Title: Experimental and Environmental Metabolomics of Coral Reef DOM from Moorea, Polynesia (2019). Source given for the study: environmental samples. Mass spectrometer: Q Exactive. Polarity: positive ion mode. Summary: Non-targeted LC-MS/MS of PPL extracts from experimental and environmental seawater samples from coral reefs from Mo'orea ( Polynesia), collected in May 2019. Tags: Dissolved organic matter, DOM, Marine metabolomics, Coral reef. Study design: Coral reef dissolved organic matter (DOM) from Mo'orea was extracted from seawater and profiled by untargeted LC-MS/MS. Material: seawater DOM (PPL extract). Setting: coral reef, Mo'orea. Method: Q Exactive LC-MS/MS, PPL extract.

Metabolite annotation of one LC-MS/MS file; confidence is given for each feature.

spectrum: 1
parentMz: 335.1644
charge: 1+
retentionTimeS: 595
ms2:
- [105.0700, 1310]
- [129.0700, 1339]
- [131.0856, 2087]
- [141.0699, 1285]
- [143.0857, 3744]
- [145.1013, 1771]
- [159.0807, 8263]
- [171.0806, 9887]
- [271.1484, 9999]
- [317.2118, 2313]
The ion is C22H23O3+. Confidence 0.93.
Fragment ions: 271.1484 = C21H19+ loss of CH2O2 + H2O | 171.0806 = C12H11O+ loss of C10H12O2 | 159.0807 = C11H11O+ loss of C11H12O2 | 145.1013 = C11H13+ loss of C11H10O3 | 143.0857 = C11H11+ loss of C11H12O3 | 141.0699 = C11H9+ loss of C11H14O3 | 131.0856 = C10H11+ | 129.0700 = C10H9+ | 105.0700 = C8H9+

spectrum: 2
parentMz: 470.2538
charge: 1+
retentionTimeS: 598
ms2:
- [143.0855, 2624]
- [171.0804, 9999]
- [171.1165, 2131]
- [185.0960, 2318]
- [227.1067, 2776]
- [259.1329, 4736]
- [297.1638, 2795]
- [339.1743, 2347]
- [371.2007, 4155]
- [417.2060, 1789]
Ion C27H36NO6+, likely [M+NH4]+ of C27H32O6; structure open. Confidence 0.99.
Fragment ions: 417.2060 = C27H29O4+ loss of 2 H2O + NH3 | 371.2007 = C26H27O2+ loss of CH9NO4 | 339.1743 = C25H23O+ loss of C2H13NO5 | 259.1329 = C16H19O3+ | 227.1067 = C15H15O2+ | 185.0960 = C13H13O+ | 171.1165 = C13H15+ | 171.0804 = C12H11O+ | 143.0855 = C11H11+

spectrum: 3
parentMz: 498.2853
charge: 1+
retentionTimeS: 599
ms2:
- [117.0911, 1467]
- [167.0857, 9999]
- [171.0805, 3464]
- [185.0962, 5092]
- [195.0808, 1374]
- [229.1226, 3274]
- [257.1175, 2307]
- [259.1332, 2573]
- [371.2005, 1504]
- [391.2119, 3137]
Ion C29H40NO6+, likely [M+NH4]+ of C29H36O6; structure open. Confidence 0.95.
Fragment ions: 391.2119 = C22H31O6+ loss of C7H9N | 371.2005 = C26H27O2+ loss of C3H13NO4 | 259.1332 = C16H19O3+ | 257.1175 = C16H17O3+ | 229.1226 = C15H17O2+ | 195.0808 = C14H11O+ | 185.0962 = C13H13O+ | 171.0805 = C12H11O+ | 167.0857 = C13H11+ | 117.0911 = C6H13O2+

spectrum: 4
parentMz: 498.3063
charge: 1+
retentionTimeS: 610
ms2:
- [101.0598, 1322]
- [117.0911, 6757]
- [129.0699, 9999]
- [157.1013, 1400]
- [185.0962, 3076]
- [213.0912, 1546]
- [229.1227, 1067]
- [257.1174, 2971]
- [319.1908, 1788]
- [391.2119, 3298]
Ion C26H44NO8+, likely [M+NH4]+ of C26H40O8; structure open. Confidence 0.98.
Fragment ions: 319.1908 = C19H27O4+ loss of C7H17NO4 | 257.1174 = C16H17O3+ | 229.1227 = C15H17O2+ | 213.0912 = C14H13O2+ | 185.0962 = C13H13O+ | 157.1013 = C12H13+ | 129.0699 = C10H9+ | 117.0911 = C6H13O2+ | 101.0598 = C5H9O2+

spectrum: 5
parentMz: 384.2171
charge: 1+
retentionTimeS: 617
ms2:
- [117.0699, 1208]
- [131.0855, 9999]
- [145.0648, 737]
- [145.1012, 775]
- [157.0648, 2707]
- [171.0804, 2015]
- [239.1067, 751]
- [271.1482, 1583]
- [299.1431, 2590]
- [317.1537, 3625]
The ion is C23H30NO4+. Confidence 1.00.
Fragment ions: 317.1537 = C22H21O2+ loss of CH9NO2 | 299.1431 = C22H19O+ loss of CH11NO3 | 271.1482 = C21H19+ loss of C2H11NO4 | 239.1067 = C16H15O2+ loss of C7H15NO2 | 171.0804 = C12H11O+ | 157.0648 = C11H9O+ | 145.1012 = C11H13+ | 145.0648 = C10H9O+ | 131.0855 = C10H11+ | 117.0699 = C9H9+

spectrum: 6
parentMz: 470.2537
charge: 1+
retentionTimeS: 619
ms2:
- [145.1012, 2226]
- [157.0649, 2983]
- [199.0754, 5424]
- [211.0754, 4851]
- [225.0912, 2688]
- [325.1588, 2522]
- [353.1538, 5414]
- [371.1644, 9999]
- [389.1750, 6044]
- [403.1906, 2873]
Ion C27H36NO6+, likely [M+NH4]+ of C27H32O6; structure open. Confidence 0.91.
Fragment ions: 403.1906 = C26H27O4+ loss of CH9NO2 | 389.1750 = C25H25O4+ loss of C2H11NO2 | 371.1644 = C25H23O3+ loss of C2H13NO3 | 353.1538 = C25H21O2+ loss of C2H15NO4 | 325.1588 = C24H21O+ loss of C3H15NO5 | 225.0912 = C15H13O2+ | 211.0754 = C14H11O2+ | 199.0754 = C13H11O2+ | 157.0649 = C11H9O+ | 145.1012 = C11H13+

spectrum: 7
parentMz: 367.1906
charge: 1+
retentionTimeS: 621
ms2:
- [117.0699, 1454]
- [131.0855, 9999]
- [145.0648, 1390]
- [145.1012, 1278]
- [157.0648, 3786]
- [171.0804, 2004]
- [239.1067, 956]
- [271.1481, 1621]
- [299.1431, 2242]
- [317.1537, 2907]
The ion is C23H27O4+. Confidence 1.00.
Fragment ions: 317.1537 = C22H21O2+ loss of CH6O2 | 299.1431 = C22H19O+ loss of CH8O3 | 271.1481 = C21H19+ loss of C2H8O4 | 239.1067 = C16H15O2+ loss of C7H12O2 | 171.0804 = C12H11O+ loss of C11H16O3 | 157.0648 = C11H9O+ | 145.1012 = C11H13+ | 145.0648 = C10H9O+ | 131.0855 = C10H11+ | 117.0699 = C9H9+

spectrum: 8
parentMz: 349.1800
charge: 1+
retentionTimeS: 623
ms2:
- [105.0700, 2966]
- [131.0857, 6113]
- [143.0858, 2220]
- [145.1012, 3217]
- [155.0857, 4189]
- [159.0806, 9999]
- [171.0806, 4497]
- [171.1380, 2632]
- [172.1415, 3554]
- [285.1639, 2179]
The ion is C23H25O3+. Confidence 1.00.
Fragment ions: 285.1639 = C22H21+ loss of CH2O2 + H2O | 171.0806 = C12H11O+ loss of C11H14O2 | 159.0806 = C11H11O+ loss of C12H14O2 | 155.0857 = C12H11+ loss of C11H14O3 | 145.1012 = C11H13+ | 143.0858 = C11H11+ | 131.0857 = C10H11+ | 105.0700 = C8H9+

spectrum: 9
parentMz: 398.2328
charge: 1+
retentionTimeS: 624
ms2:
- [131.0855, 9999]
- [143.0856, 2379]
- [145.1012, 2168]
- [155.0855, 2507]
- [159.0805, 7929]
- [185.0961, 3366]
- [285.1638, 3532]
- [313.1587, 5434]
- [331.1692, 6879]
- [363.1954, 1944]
The ion is C24H32NO4+. Confidence 1.00.
Fragment ions: 363.1954 = C24H27O3+ loss of H2O + NH3 | 331.1692 = C23H23O2+ loss of CH9NO2 | 313.1587 = C23H21O+ loss of CH11NO3 | 285.1638 = C22H21+ loss of C2H11NO4 | 185.0961 = C13H13O+ | 159.0805 = C11H11O+ | 155.0855 = C12H11+ | 145.1012 = C11H13+ | 143.0856 = C11H11+ | 131.0855 = C10H11+

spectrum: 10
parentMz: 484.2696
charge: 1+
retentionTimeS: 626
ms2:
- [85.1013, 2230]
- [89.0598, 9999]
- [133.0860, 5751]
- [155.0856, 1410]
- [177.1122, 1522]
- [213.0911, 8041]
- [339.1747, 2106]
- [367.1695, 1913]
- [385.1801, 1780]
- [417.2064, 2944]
Ion C28H38NO6+, likely [M+NH4]+ of C28H34O6; structure open. Confidence 0.98.
Fragment ions: 417.2064 = C27H29O4+ loss of CH9NO2 | 385.1801 = C26H25O3+ loss of C2H13NO3 | 367.1695 = C26H23O2+ loss of C2H15NO4 | 339.1747 = C25H23O+ loss of C3H15NO5 | 213.0911 = C14H13O2+ | 155.0856 = C12H11+ | 85.1013 = C6H13+

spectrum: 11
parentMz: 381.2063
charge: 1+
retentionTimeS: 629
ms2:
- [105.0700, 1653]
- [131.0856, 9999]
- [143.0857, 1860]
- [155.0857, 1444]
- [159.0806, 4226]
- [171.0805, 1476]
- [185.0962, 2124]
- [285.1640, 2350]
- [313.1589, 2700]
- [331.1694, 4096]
The ion is C24H29O4+. Confidence 1.00.
Fragment ions: 331.1694 = C23H23O2+ loss of CH6O2 | 313.1589 = C23H21O+ loss of CH8O3 | 285.1640 = C22H21+ loss of C2H8O4 | 185.0962 = C13H13O+ loss of C11H16O3 | 171.0805 = C12H11O+ | 159.0806 = C11H11O+ | 155.0857 = C12H11+ | 143.0857 = C11H11+ | 131.0856 = C10H11+ | 105.0700 = C8H9+

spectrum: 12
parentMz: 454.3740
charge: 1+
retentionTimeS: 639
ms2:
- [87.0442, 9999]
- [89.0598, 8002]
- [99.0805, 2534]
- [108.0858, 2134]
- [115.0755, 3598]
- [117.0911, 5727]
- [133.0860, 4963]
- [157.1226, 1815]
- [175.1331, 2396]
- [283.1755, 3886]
Ion C23H52NO7+, likely [M+NH4]+ of C23H48O7; structure open. Confidence 0.99.
Fragment ions: 283.1755 = C12H27O7+ loss of C11H25N | 175.1331 = C9H19O3+ | 157.1226 = C9H17O2+ | 133.0860 = C6H13O3+ | 117.0911 = C6H13O2+ | 115.0755 = C6H11O2+ | 99.0805 = C6H11O+ | 89.0598 = C4H9O2+ | 87.0442 = C4H7O2+

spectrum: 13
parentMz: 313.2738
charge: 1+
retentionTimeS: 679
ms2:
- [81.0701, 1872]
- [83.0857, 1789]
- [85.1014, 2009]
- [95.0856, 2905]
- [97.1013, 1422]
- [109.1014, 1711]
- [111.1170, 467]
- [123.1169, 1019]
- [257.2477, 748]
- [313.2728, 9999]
The ion is C19H37O3+. Class: Glycerolipids. Confidence 1.00.
Fragment ions: 313.2728 = C19H37O3+ precursor | 257.2477 = C16H33O2+ loss of C3H4O | 123.1169 = C9H15+ loss of C10H22O3 | 111.1170 = C8H15+ | 109.1014 = C8H13+ | 97.1013 = C7H13+ | 95.0856 = C7H11+ | 85.1014 = C6H13+ | 83.0857 = C6H11+ | 81.0701 = C6H9+

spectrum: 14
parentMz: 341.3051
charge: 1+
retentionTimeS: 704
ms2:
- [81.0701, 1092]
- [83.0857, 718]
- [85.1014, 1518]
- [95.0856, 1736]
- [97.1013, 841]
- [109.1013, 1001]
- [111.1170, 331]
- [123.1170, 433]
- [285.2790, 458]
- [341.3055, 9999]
The ion is C21H41O3+. Confidence 1.00.
Fragment ions: 341.3055 = C21H41O3+ precursor | 285.2790 = C18H37O2+ loss of C3H4O | 123.1170 = C9H15+ | 111.1170 = C8H15+ | 109.1013 = C8H13+ | 97.1013 = C7H13+ | 95.0856 = C7H11+ | 85.1014 = C6H13+ | 83.0857 = C6H11+ | 81.0701 = C6H9+

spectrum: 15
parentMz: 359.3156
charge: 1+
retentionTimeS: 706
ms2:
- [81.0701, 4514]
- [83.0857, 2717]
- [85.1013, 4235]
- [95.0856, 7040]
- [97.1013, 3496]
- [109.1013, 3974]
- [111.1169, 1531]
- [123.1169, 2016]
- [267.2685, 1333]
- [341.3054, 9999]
Tentative: MG 18:0 (C21H42O4, [M+H]+).
Fragment ions: 341.3054 = C21H41O3+ loss of H2O | 267.2685 = C18H35O+ loss of C3H8O3 | 123.1169 = C9H15+ | 111.1169 = C8H15+ | 109.1013 = C8H13+ | 97.1013 = C7H13+ | 95.0856 = C7H11+ | 85.1013 = C6H13+ | 83.0857 = C6H11+ | 81.0701 = C6H9+

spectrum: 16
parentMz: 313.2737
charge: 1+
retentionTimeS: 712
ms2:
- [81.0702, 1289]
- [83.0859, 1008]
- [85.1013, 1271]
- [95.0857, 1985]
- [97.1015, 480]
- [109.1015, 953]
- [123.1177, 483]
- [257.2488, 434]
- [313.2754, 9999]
The ion is C19H37O3+. Confidence 1.00.
Fragment ions: 313.2754 = C19H37O3+ precursor | 123.1177 = C9H15+ loss of C10H22O3 | 109.1015 = C8H13+ | 97.1015 = C7H13+ | 95.0857 = C7H11+ | 85.1013 = C6H13+ | 83.0859 = C6H11+ | 81.0702 = C6H9+

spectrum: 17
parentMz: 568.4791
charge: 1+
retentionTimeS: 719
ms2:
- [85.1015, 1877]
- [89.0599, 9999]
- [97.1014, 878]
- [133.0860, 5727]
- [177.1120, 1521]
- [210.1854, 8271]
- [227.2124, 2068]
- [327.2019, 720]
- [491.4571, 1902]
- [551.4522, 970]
The ion is C30H66NO8+. Confidence 1.00.
Fragment ions: 551.4522 = C30H63O8+ loss of NH3 | 327.2019 = C14H31O8+ | 210.1854 = C13H24NO+ | 97.1014 = C7H13+ | 85.1015 = C6H13+

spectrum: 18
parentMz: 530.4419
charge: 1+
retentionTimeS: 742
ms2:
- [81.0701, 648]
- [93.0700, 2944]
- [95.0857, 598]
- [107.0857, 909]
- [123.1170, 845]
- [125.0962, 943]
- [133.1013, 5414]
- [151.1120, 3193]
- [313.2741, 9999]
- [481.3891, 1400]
Ion C30H60NO6+, likely [M+NH4]+ of C30H56O6; structure open. Confidence 0.96.
Fragment ions: 481.3891 = C29H53O5+ loss of CH7NO | 313.2741 = C19H37O3+ | 151.1120 = C10H15O+ | 133.1013 = C10H13+ | 125.0962 = C8H13O+ | 123.1170 = C9H15+ | 107.0857 = C8H11+ | 95.0857 = C7H11+ | 93.0700 = C7H9+ | 81.0701 = C6H9+

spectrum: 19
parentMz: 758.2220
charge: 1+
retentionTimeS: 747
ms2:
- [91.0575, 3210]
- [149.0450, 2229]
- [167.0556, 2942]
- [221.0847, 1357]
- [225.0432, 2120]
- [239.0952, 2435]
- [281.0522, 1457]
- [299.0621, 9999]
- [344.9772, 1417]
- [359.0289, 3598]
Unknown.

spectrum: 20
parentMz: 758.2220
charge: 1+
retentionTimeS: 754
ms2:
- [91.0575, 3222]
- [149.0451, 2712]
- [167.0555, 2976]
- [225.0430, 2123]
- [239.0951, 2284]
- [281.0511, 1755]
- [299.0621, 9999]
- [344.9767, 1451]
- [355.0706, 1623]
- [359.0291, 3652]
Unassigned.

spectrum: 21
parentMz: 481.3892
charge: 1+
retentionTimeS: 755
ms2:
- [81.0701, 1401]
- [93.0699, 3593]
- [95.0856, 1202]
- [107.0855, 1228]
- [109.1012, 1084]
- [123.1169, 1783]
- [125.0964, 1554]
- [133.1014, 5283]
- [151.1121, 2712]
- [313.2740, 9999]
The ion is C29H53O5+. Another ion of the same compound would help confirm this. Confidence 0.92.
Fragment ions: 313.2740 = C19H37O3+ loss of C10H16O2 | 151.1121 = C10H15O+ | 133.1014 = C10H13+ | 125.0964 = C8H13O+ | 123.1169 = C9H15+ | 109.1012 = C8H13+ | 107.0855 = C8H11+ | 95.0856 = C7H11+ | 93.0699 = C7H9+ | 81.0701 = C6H9+
